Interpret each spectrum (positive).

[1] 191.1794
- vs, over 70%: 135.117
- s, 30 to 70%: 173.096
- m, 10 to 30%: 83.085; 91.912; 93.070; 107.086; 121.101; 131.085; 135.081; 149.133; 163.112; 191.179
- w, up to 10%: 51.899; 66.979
Ion formula C14H23+; adduct and structure open. Estimated probability 1.00. Retention 5.5 min.
Chance of each structure for C14H24O [M+H-H2O]+: C=C(C)CC1(O)C2(C)CCC(C2)C1(C)C: 7%; 2-methyl-4-(2,6,6-trimethylcyclohexen-1-yl)but-3-en-2-ol, CC1=C(C=CC(C)(C)O)C(C)(C)CCC1: 6%; 3,7-dimethyldodeca-1,6,10-trien-3-ol, C=CC(C)(O)CCC=C(C)CCC=CC: 3%; none of these: 84%
Assigned peaks: 83.085: C6H11+ (loss of C8H12); 93.070: C7H9+ (loss of C7H14); 107.086: C8H11+ (loss of C6H12); 121.101: C9H13+ (loss of C5H10); 135.117: C10H15+ (loss of C4H8); 149.133: C11H17+ (loss of C3H6); 191.179: C14H23+ precursor

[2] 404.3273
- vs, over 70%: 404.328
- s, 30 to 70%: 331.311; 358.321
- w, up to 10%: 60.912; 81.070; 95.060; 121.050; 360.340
Best formula C24H41N3O2 as [M+H]+; not identified further. Retention 5.5 min.
Assigned peaks: 81.070: C6H9+; 95.060: C5H7N2+; 331.311: C22H39N2+ (loss of C2H3NO2); 358.321: C23H40N3+ (loss of CH2O2); 404.328: C24H42N3O2+ precursor

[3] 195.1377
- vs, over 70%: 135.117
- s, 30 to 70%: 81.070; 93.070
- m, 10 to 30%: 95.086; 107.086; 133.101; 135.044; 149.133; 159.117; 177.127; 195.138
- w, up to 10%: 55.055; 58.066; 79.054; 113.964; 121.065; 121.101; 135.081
C12H19O2+; most likely C12H18O2 as [M+H]+. No structure assigned. Class: Lactones. Estimated probability 0.95. Retention 5.7 min.
Assigned peaks: 55.055: C4H7+ (loss of C8H12O2); 79.054: C6H7+ (loss of C6H12O2); 81.070: C6H9+ (loss of C6H10O2); 93.070: C7H9+ (loss of C5H10O2); 95.086: C7H11+ (loss of C5H8O2); 107.086: C8H11+ (loss of C4H8O2); 121.101: C9H13+ (loss of C3H6O2); 133.101: C10H13+ (loss of C2H6O2); 135.081: C9H11O+ (loss of C3H8O); 135.117: C10H15+ (loss of C2H4O2); 149.133: C11H17+ (loss of CH2O2); 159.117: C12H15+ (loss of 2 H2O); 177.127: C12H17O+ (loss of H2O); 195.138: C12H19O2+ precursor

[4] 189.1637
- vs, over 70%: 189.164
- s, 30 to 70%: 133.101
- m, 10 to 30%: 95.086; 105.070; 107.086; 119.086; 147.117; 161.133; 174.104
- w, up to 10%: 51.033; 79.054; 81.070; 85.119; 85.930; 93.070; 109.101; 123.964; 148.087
Ion formula C14H21+; adduct and structure open. Estimated probability 1.00. Retention 5.8 min.
Assigned peaks: 79.054: C6H7+ (loss of C8H14); 81.070: C6H9+ (loss of C8H12); 93.070: C7H9+ (loss of C7H12); 95.086: C7H11+ (loss of C7H10); 105.070: C8H9+ (loss of C6H12); 107.086: C8H11+ (loss of C6H10); 109.101: C8H13+ (loss of C6H8); 119.086: C9H11+ (loss of C5H10); 133.101: C10H13+ (loss of C4H8); 147.117: C11H15+ (loss of C3H6); 161.133: C12H17+ (loss of C2H4); 189.164: C14H21+ precursor

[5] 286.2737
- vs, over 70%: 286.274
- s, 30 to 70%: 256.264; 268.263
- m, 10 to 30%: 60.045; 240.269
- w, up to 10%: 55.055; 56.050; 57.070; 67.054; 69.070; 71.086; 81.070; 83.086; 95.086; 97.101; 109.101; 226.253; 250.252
Ion formula C17H36NO2+; adduct and structure open. Class: Organooxygen compounds. Estimated probability 1.00. Retention 5.8 min.
Assigned peaks: 55.055: C4H7+; 56.050: C3H6N+; 57.070: C4H9+; 60.045: C2H6NO+; 67.054: C5H7+; 69.070: C5H9+; 71.086: C5H11+; 81.070: C6H9+; 83.086: C6H11+; 95.086: C7H11+ (loss of C10H25NO2); 97.101: C7H13+ (loss of C10H23NO2); 109.101: C8H13+ (loss of C9H23NO2); 226.253: C15H32N+ (loss of C2H4O2); 240.269: C16H34N+ (loss of CH2O2); 250.252: C17H32N+ (loss of 2 H2O); 256.264: C16H34NO+ (loss of CH2O); 268.263: C17H34NO+ (loss of H2O); 286.274: C17H36NO2+ precursor

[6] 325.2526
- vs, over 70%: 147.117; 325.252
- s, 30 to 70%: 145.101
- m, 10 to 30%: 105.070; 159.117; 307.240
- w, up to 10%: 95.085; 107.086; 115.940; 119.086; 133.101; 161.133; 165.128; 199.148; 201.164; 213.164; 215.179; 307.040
Ion formula C23H33O+; adduct and structure open. Estimated probability 0.99. Retention 5.5 min.
Assigned peaks: 95.085: C7H11+; 105.070: C8H9+; 107.086: C8H11+; 119.086: C9H11+; 133.101: C10H13+ (loss of C13H20O); 145.101: C11H13+ (loss of C12H20O); 147.117: C11H15+ (loss of C12H18O); 159.117: C12H15+ (loss of C11H18O); 161.133: C12H17+ (loss of C11H16O); 199.148: C15H19+ (loss of C8H14O); 201.164: C15H21+ (loss of C8H12O); 213.164: C16H21+ (loss of C7H12O); 215.179: C16H23+ (loss of C7H10O); 325.252: C23H33O+ precursor

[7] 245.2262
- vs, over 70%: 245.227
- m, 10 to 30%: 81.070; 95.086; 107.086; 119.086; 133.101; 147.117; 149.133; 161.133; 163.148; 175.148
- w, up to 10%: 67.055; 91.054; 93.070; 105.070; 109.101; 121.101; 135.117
Ion formula C18H29+; adduct and structure open. Estimated probability 1.00. Retention 6.0 min.
Assigned peaks: 67.055: C5H7+ (loss of C13H22); 81.070: C6H9+ (loss of C12H20); 91.054: C7H7+ (loss of C11H22); 93.070: C7H9+ (loss of C11H20); 95.086: C7H11+ (loss of C11H18); 105.070: C8H9+ (loss of C10H20); 107.086: C8H11+ (loss of C10H18); 109.101: C8H13+ (loss of C10H16); 119.086: C9H11+ (loss of C9H18); 121.101: C9H13+ (loss of C9H16); 133.101: C10H13+ (loss of C8H16); 135.117: C10H15+ (loss of C8H14); 147.117: C11H15+ (loss of C7H14); 149.133: C11H17+ (loss of C7H12); 161.133: C12H17+ (loss of C6H12); 163.148: C12H19+ (loss of C6H10); 175.148: C13H19+ (loss of C5H10); 245.227: C18H29+ precursor

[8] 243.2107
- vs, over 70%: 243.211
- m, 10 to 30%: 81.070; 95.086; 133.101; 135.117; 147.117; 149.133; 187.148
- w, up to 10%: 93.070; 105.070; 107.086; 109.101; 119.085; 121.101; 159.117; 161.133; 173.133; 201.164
Ion formula C18H27+; adduct and structure open. Estimated probability 1.00. Retention 5.7 min.
Assigned peaks: 81.070: C6H9+ (loss of C12H18); 93.070: C7H9+ (loss of C11H18); 95.086: C7H11+ (loss of C11H16); 105.070: C8H9+ (loss of C10H18); 107.086: C8H11+ (loss of C10H16); 109.101: C8H13+ (loss of C10H14); 119.085: C9H11+ (loss of C9H16); 121.101: C9H13+ (loss of C9H14); 133.101: C10H13+ (loss of C8H14); 135.117: C10H15+ (loss of C8H12); 147.117: C11H15+ (loss of C7H12); 149.133: C11H17+ (loss of C7H10); 159.117: C12H15+ (loss of C6H12); 161.133: C12H17+ (loss of C6H10); 173.133: C13H17+ (loss of C5H10); 187.148: C14H19+ (loss of C4H8); 201.164: C15H21+ (loss of C3H6); 243.211: C18H27+ precursor

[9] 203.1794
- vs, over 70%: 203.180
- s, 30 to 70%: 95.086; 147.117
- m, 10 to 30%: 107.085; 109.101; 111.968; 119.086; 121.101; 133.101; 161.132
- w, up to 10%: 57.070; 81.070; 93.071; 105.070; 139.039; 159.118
Ion formula C15H23+; adduct and structure open. Estimated probability 1.00. Retention 6.0 min.
Assigned peaks: 57.070: C4H9+ (loss of C11H14); 81.070: C6H9+ (loss of C9H14); 93.071: C7H9+ (loss of C8H14); 95.086: C7H11+ (loss of C8H12); 105.070: C8H9+ (loss of C7H14); 107.085: C8H11+ (loss of C7H12); 109.101: C8H13+ (loss of C7H10); 119.086: C9H11+ (loss of C6H12); 121.101: C9H13+ (loss of C6H10); 133.101: C10H13+ (loss of C5H10); 147.117: C11H15+ (loss of C4H8); 159.118: C12H15+ (loss of C3H8); 161.132: C12H17+ (loss of C3H6); 203.180: C15H23+ precursor

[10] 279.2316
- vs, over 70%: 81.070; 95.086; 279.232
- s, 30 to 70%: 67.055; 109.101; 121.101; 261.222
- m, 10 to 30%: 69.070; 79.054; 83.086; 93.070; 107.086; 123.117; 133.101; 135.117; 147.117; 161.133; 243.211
Ion formula C18H31O2+; adduct and structure open. Estimated probability 1.00. Retention 5.7 min.
Assigned peaks: 67.055: C5H7+; 69.070: C5H9+; 79.054: C6H7+; 81.070: C6H9+ (loss of C12H22O2); 83.086: C6H11+ (loss of C12H20O2); 93.070: C7H9+ (loss of C11H22O2); 95.086: C7H11+ (loss of C11H20O2); 107.086: C8H11+ (loss of C10H20O2); 109.101: C8H13+ (loss of C10H18O2); 121.101: C9H13+ (loss of C9H18O2); 123.117: C9H15+ (loss of C9H16O2); 133.101: C10H13+ (loss of C8H18O2); 135.117: C10H15+ (loss of C8H16O2); 147.117: C11H15+ (loss of C7H16O2); 161.133: C12H17+ (loss of C6H14O2); 243.211: C18H27+ (loss of 2 H2O); 261.222: C18H29O+ (loss of H2O); 279.232: C18H31O2+ precursor

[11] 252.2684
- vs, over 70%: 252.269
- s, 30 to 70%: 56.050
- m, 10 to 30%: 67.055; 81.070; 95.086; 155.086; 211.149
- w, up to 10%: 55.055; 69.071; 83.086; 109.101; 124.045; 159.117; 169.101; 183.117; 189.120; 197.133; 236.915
Ion formula C17H34N+; adduct and structure open. Estimated probability 0.99. Retention 5.9 min.
Assigned peaks: 55.055: C4H7+ (loss of C13H27N); 56.050: C3H6N+ (loss of C14H28); 67.055: C5H7+ (loss of C12H27N); 69.071: C5H9+ (loss of C12H25N); 81.070: C6H9+ (loss of C11H25N); 83.086: C6H11+ (loss of C11H23N); 95.086: C7H11+ (loss of C10H23N); 109.101: C8H13+ (loss of C9H21N); 252.269: C17H34N+ precursor

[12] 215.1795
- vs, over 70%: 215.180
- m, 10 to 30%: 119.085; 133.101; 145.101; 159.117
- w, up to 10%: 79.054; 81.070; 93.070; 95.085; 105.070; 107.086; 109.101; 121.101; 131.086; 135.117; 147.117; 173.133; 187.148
Ion formula C16H23+; adduct and structure open. Estimated probability 1.00. Retention 5.7 min.
Assigned peaks: 79.054: C6H7+ (loss of C10H16); 81.070: C6H9+ (loss of C10H14); 93.070: C7H9+ (loss of C9H14); 95.085: C7H11+ (loss of C9H12); 105.070: C8H9+ (loss of C8H14); 107.086: C8H11+ (loss of C8H12); 109.101: C8H13+ (loss of C8H10); 119.085: C9H11+ (loss of C7H12); 121.101: C9H13+ (loss of C7H10); 131.086: C10H11+ (loss of C6H12); 133.101: C10H13+ (loss of C6H10); 135.117: C10H15+ (loss of C6H8); 145.101: C11H13+ (loss of C5H10); 147.117: C11H15+ (loss of C5H8); 159.117: C12H15+ (loss of C4H8); 173.133: C13H17+ (loss of C3H6); 187.148: C14H19+ (loss of C2H4); 215.180: C16H23+ precursor

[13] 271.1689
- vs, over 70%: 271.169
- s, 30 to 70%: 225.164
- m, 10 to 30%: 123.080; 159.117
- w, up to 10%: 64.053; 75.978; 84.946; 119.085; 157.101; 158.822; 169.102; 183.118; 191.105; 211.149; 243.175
Ion formula C18H23O2+; adduct and structure open. Estimated probability 0.98. Retention 5.4 min.
Assigned peaks: 119.085: C9H11+ (loss of C9H12O2); 123.080: C8H11O+ (loss of C10H12O); 157.101: C12H13+ (loss of C6H10O2); 159.117: C12H15+ (loss of C6H8O2); 169.102: C13H13+ (loss of C5H10O2); 211.149: C16H19+ (loss of C2H4O2); 225.164: C17H21+ (loss of CH2O2); 243.175: C17H23O+ (loss of CO); 271.169: C18H23O2+ precursor

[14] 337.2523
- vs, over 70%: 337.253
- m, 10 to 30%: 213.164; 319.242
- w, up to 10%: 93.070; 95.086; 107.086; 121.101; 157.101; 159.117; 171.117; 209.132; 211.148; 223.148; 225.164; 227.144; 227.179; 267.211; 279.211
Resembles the [M+H-2H2O]+ spectrum of 7-hydroxy-10-(hydroxymethyl)-4,8,11,15-tetramethylbicyclo[11.2.0]pentadeca-4,8,14-trien-6-one (CC1=CC(=O)C(O)C(C)=CC(CO)C(C)CC2C=C(C)C2CC1, m/z 283.2056); the precursor differs by +C4H6. Ion formula C24H33O+. The formula is firmer than the structure. Retention 5.8 min.
Assigned peaks: 93.070: C7H9+; 95.086: C7H11+; 107.086: C8H11+; 121.101: C9H13+; 157.101: C12H13+ (loss of C12H20O); 159.117: C12H15+ (loss of C12H18O); 171.117: C13H15+ (loss of C11H18O); 209.132: C16H17+ (loss of C8H16O); 211.148: C16H19+ (loss of C8H14O); 213.164: C16H21+ (loss of C8H12O); 223.148: C17H19+ (loss of C7H14O); 225.164: C17H21+ (loss of C7H12O); 227.144: C16H19O+ (loss of C8H14); 227.179: C17H23+ (loss of C7H10O); 267.211: C20H27+ (loss of C4H6O); 279.211: C21H27+ (loss of C3H6O); 319.242: C24H31+ (loss of H2O); 337.253: C24H33O+ precursor

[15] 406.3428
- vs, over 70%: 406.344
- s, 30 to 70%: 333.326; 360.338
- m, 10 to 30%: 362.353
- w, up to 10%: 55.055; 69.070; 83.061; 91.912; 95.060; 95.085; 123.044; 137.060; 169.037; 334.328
C24H44N3O2+; most likely C24H43N3O2 as [M+H]+. No structure assigned. Estimated probability 0.96. Retention 5.9 min.
Assigned peaks: 69.070: C5H9+; 83.061: C4H7N2+; 95.060: C5H7N2+; 95.085: C7H11+; 123.044: C7H7O2+; 137.060: C8H9O2+; 333.326: C22H41N2+ (loss of C2H3NO2); 360.338: C23H42N3+ (loss of CH2O2); 362.353: C23H44N3+ (loss of CO2); 406.344: C24H44N3O2+ precursor

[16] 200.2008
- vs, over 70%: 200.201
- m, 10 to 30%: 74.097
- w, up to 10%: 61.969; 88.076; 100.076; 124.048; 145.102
C12H26NO+; most likely C12H25NO as [M+H]+. No structure assigned. Estimated probability 0.92. Retention 6.0 min.
Chance of each structure for C12H25NO [M+H]+: N,N-diethyloctanamide, CCCCCCCC(=O)N(CC)CC: 22%; Dodecanamide, CCCCCCCCCCCC(N)=O: 16%; none of these: 62%
Assigned peaks: 74.097: C4H12N+ (loss of C8H14O); 88.076: C4H10NO+ (loss of C8H16); 100.076: C5H10NO+ (loss of C7H16); 200.201: C12H26NO+ precursor

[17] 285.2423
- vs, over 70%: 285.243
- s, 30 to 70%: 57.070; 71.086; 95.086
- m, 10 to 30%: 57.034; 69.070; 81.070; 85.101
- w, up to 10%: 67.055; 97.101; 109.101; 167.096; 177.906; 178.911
[M+H-H2O]+ of MG 14:0, C17H34O4; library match, given at the level the spectrum supports. The spectrum gives chain length, not branching or attachment site. Belongs to monoacylglycerol. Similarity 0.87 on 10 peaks. Retention 5.5 min.
Assigned peaks: 57.034: C3H5O+; 57.070: C4H9+; 67.055: C5H7+; 69.070: C5H9+; 71.086: C5H11+; 81.070: C6H9+; 85.101: C6H13+; 95.086: C7H11+ (loss of C10H22O3); 97.101: C7H13+ (loss of C10H20O3); 109.101: C8H13+ (loss of C9H20O3); 285.243: C17H33O3+ precursor

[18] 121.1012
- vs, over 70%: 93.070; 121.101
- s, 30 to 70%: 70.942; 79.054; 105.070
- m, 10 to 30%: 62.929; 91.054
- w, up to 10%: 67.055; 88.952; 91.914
Ion formula C9H13+; adduct and structure open. Estimated probability 1.00. Retention 5.4 min.
Chance of each structure for C9H14O [M+H-H2O]+: cyclonona-2,6-dien-1-ol, OC1C=CCCC=CCC1: 6%; nona-3,5,7-trien-2-ol, CC=CC=CC=CC(C)O: 3%; none of these: 91%
Assigned peaks: 67.055: C5H7+ (loss of C4H6); 79.054: C6H7+ (loss of C3H6); 91.054: C7H7+ (loss of C2H6); 93.070: C7H9+ (loss of C2H4); 105.070: C8H9+ (loss of CH4); 121.101: C9H13+ precursor

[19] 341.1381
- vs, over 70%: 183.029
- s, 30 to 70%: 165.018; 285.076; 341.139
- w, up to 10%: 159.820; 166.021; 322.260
Ion formula C20H21O5+; adduct and structure open. Class: Flavonoids. Estimated probability 1.00. Retention 5.3 min.
Assigned peaks: 165.018: C8H5O4+ (loss of C12H16O); 183.029: C8H7O5+ (loss of C12H14); 285.076: C16H13O5+ (loss of C4H8); 341.139: C20H21O5+ precursor

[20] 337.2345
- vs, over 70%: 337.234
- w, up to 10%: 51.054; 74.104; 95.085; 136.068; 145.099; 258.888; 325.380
Unknown. Retention 5.4 min.

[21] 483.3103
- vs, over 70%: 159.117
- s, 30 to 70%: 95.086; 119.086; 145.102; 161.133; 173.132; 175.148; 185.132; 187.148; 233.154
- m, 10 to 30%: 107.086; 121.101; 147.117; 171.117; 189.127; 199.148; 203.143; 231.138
Ion formula C30H43O5+; adduct and structure open. Estimated probability 0.99. Retention 5.3 min.
Assigned peaks: 95.086: C7H11+; 107.086: C8H11+; 119.086: C9H11+; 121.101: C9H13+; 145.102: C11H13+; 147.117: C11H15+; 159.117: C12H15+; 161.133: C12H17+; 171.117: C13H15+; 173.132: C13H17+; 175.148: C13H19+; 185.132: C14H17+; 187.148: C14H19+; 189.127: C13H17O+; 199.148: C15H19+; 203.143: C14H19O+; 231.138: C15H19O2+; 233.154: C15H21O2+

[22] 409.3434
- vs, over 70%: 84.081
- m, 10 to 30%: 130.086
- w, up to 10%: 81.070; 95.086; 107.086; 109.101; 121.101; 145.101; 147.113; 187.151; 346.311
C24H45N2O3+; most likely C24H44N2O3 as [M+H]+. No structure assigned. Class: Carboxylic acids and derivatives. Estimated probability 0.98. Retention 5.9 min.
Assigned peaks: 84.081: C5H10N+; 130.086: C6H12NO2+; 147.113: C6H15N2O2+; 346.311: C23H40NO+ (loss of CH5NO2)

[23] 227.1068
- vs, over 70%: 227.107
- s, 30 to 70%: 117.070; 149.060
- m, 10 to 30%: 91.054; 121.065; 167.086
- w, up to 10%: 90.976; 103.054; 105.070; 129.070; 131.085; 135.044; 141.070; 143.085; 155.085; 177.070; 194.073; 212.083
Ion formula C15H15O2+; adduct and structure open. Estimated probability 1.00. Retention 5.5 min.
Assigned peaks: 91.054: C7H7+ (loss of C8H8O2); 103.054: C8H7+ (loss of C7H8O2); 105.070: C8H9+ (loss of C7H6O2); 117.070: C9H9+ (loss of C6H6O2); 121.065: C8H9O+ (loss of C7H6O); 129.070: C10H9+ (loss of C5H6O2); 131.085: C10H11+ (loss of C5H4O2); 135.044: C8H7O2+ (loss of C7H8); 141.070: C11H9+ (loss of C4H6O2); 143.085: C11H11+ (loss of C4H4O2); 149.060: C9H9O2+ (loss of C6H6); 167.086: C13H11+ (loss of C2H4O2); 177.070: C14H9+ (loss of CH6O2); 194.073: C14H10O+•; 227.107: C15H15O2+ precursor

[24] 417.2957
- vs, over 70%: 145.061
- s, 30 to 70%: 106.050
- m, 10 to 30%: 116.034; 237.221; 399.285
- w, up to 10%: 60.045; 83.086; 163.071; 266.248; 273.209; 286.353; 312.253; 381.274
C21H41N2O6+; most likely C21H40N2O6 as [M+H]+. No structure assigned. Class: Carboxylic acids and derivatives. Estimated probability 0.96. Retention 6.0 min.
Chance of each structure for C21H40N2O6 [M+H]+: CCCCCCCCCCCCCC(O)CC(=O)NCC(=O)NC(CO)C(=O)O (in silico): 15%; CC(C)CCCCCCCCCCC(O)CC(=O)NCC(=O)NC(CO)C(=O)O (in silico): 6%; none of these: 79%
Assigned peaks: 60.045: C2H6NO+; 83.086: C6H11+; 106.050: C3H8NO3+; 116.034: C4H6NO3+; 145.061: C5H9N2O3+; 237.221: C16H29O+ (loss of C5H12N2O5); 312.253: C18H34NO3+ (loss of C3H7NO3); 381.274: C21H37N2O4+ (loss of 2 H2O); 399.285: C21H39N2O5+ (loss of H2O)

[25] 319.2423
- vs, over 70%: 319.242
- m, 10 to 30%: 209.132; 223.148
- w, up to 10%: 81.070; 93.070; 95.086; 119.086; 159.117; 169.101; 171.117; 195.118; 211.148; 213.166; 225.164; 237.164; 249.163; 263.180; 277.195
Ion formula C24H31+; adduct and structure open. Estimated probability 0.90. Retention 5.4 min.
Assigned peaks: 81.070: C6H9+; 93.070: C7H9+; 95.086: C7H11+; 119.086: C9H11+; 159.117: C12H15+ (loss of C12H16); 169.101: C13H13+ (loss of C11H18); 171.117: C13H15+ (loss of C11H16); 195.118: C15H15+ (loss of C9H16); 209.132: C16H17+ (loss of C8H14); 211.148: C16H19+ (loss of C8H12); 223.148: C17H19+ (loss of C7H12); 225.164: C17H21+ (loss of C7H10); 237.164: C18H21+ (loss of C6H10); 249.163: C19H21+ (loss of C5H10); 263.180: C20H23+ (loss of C4H8); 277.195: C21H25+ (loss of C3H6); 319.242: C24H31+ precursor

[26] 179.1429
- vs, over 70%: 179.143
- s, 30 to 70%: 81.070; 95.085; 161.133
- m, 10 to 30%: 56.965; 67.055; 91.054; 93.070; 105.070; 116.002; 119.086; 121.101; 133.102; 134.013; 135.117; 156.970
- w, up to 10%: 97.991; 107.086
Ion formula C12H19O+; adduct and structure open. Estimated probability 1.00. Retention 5.3 min.
Assigned peaks: 67.055: C5H7+ (loss of C7H12O); 81.070: C6H9+ (loss of C6H10O); 91.054: C7H7+ (loss of C5H12O); 93.070: C7H9+ (loss of C5H10O); 95.085: C7H11+ (loss of C5H8O); 105.070: C8H9+ (loss of C4H10O); 107.086: C8H11+ (loss of C4H8O); 119.086: C9H11+ (loss of C3H8O); 121.101: C9H13+ (loss of C3H6O); 133.102: C10H13+ (loss of C2H6O); 135.117: C10H15+ (loss of C2H4O); 161.133: C12H17+ (loss of H2O); 179.143: C12H19O+ precursor

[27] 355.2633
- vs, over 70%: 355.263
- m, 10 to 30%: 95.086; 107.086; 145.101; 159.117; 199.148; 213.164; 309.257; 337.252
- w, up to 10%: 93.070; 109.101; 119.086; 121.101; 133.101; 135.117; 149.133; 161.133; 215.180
Ion formula C24H35O2+; adduct and structure open. Class: Steroids and steroid derivatives. Estimated probability 1.00. Retention 5.5 min.
Assigned peaks: 93.070: C7H9+; 95.086: C7H11+; 107.086: C8H11+; 109.101: C8H13+; 119.086: C9H11+; 121.101: C9H13+; 133.101: C10H13+; 135.117: C10H15+; 145.101: C11H13+; 149.133: C11H17+; 159.117: C12H15+ (loss of C12H20O2); 161.133: C12H17+ (loss of C12H18O2); 199.148: C15H19+ (loss of C9H16O2); 213.164: C16H21+ (loss of C8H14O2); 215.180: C16H23+ (loss of C8H12O2); 309.257: C23H33+ (loss of CH2O2); 337.252: C24H33O+ (loss of H2O); 355.263: C24H35O2+ precursor

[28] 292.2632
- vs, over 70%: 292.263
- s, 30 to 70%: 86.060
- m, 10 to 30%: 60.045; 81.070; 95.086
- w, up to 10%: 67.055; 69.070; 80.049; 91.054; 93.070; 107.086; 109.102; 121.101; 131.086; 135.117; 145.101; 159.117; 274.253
Ion formula C19H34NO+; adduct and structure open. Estimated probability 0.92. Retention 5.6 min.
Assigned peaks: 60.045: C2H6NO+; 67.055: C5H7+; 69.070: C5H9+; 80.049: C5H6N+; 81.070: C6H9+; 86.060: C4H8NO+; 91.054: C7H7+; 93.070: C7H9+ (loss of C12H25NO); 95.086: C7H11+ (loss of C12H23NO); 107.086: C8H11+ (loss of C11H23NO); 109.102: C8H13+ (loss of C11H21NO); 121.101: C9H13+ (loss of C10H21NO); 131.086: C10H11+ (loss of C9H23NO); 135.117: C10H15+ (loss of C9H19NO); 145.101: C11H13+ (loss of C8H21NO); 159.117: C12H15+ (loss of C7H19NO); 274.253: C19H32N+ (loss of H2O); 292.263: C19H34NO+ precursor

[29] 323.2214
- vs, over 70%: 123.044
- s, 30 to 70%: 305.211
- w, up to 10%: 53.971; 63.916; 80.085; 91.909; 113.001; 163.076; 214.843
C19H31O4+; most likely C19H30O4 as [M+H]+. No structure assigned. Estimated probability 0.93. Retention 5.7 min.
Chance of each structure for C19H30O4 [M+H]+: O=C(O)CCCCCCCCCCCCc1cc(O)cc(O)c1 (in silico): 17%; none of these: 83%
Assigned peaks: 123.044: C7H7O2+; 163.076: C10H11O2+ (loss of C9H20O2); 305.211: C19H29O3+ (loss of H2O)

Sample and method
Organism or sample type: Mus musculus
MS platform: Q Exactive
Method: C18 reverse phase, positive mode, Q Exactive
Latitude and longitude as deposited: 40.10 N, 107.25 W
Strain: C57BL/6N
Material: feces
Time: day -1
Social defeat: SHC
Setting: normal light:dark cycle
Treatment: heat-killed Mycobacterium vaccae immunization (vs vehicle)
Title: ONR Primary - Stool
Tags: GNPS, stool, sleep, metabolomics
MassIVE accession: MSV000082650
